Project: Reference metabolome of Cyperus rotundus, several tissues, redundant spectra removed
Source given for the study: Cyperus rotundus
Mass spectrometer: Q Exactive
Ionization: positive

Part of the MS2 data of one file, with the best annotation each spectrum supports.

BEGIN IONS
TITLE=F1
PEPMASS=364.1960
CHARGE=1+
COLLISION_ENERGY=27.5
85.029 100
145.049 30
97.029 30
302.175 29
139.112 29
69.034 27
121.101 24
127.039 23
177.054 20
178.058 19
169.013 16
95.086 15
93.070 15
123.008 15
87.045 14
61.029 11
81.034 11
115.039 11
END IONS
Fragments: 145.049 C6H9O4+, 97.029 C5H5O2+, 85.029 C4H5O2+. C16H30NO8+; most likely C16H26O8 as [M+NH4]+. No structure assigned.

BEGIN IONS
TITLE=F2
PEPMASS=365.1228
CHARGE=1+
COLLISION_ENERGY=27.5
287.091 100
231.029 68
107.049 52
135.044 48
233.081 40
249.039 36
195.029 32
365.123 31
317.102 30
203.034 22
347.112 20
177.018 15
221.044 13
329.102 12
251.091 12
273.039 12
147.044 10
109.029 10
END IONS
Assigned ions: 287.091 C16H15O5+, 249.039 C12H9O6+, 233.081 C13H13O4+, 231.029 C12H7O5+, 135.044 C8H7O2+, 107.049 C7H7O+. The ion is C18H21O8+.

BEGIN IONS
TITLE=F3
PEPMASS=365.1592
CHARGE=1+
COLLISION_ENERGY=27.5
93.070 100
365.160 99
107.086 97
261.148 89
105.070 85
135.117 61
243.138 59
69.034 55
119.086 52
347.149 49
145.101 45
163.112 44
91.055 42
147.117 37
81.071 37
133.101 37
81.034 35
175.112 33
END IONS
Fragments: 261.148 C16H21O3+, 107.086 C8H11+, 93.070 C7H9+. The ion is C19H25O7+.

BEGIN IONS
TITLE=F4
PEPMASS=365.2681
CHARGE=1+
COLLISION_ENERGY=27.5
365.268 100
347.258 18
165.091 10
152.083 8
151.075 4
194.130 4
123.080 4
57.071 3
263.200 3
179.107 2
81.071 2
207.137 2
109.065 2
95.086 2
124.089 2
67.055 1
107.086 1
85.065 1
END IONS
Peaks explained: 347.258 C22H35O3+, 165.091 C10H13O2+, 151.075 C9H11O2+. The ion is C22H37O4+.

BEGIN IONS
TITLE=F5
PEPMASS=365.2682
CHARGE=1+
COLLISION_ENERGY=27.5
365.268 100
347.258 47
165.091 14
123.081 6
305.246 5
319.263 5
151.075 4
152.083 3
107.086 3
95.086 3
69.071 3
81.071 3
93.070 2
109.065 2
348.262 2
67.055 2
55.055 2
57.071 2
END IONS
Peaks explained: 347.258 C22H35O3+, 319.263 C21H35O2+, 165.091 C10H13O2+, 151.075 C9H11O2+, 123.081 C8H11O+, 107.086 C8H11+. The ion is C22H37O4+.

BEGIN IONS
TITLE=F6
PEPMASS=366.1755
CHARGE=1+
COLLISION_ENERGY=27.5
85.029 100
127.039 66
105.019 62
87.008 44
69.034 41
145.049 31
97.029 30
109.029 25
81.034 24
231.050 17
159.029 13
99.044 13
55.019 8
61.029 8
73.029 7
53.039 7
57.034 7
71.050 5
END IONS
C15H28NO9+; most likely C15H24O9 as [M+NH4]+. No structure assigned.
Candidates for C15H24O9 [M+NH4]+, with the chance of each: CCC=CCCOC1OC(COC(=O)CC(=O)O)C(O)C(O)C1O: 43%; other: 57%

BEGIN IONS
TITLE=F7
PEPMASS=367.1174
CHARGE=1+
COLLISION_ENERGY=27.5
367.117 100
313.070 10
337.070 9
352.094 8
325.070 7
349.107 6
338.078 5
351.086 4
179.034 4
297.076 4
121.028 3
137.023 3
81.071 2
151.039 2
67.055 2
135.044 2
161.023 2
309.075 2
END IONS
Peaks explained: 337.070 C19H13O6+, 325.070 C18H13O6+, 313.070 C17H13O6+. The ion is C21H19O6+. Likely class: Flavonoids.

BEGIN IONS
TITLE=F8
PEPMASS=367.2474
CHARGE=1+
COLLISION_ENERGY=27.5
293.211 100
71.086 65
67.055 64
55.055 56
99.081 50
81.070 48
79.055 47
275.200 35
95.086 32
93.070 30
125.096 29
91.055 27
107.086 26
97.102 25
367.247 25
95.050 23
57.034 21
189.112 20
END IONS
Peaks explained: 293.211 C18H29O3+, 71.086 C5H11+, 67.055 C5H7+. The ion is C21H35O5+.
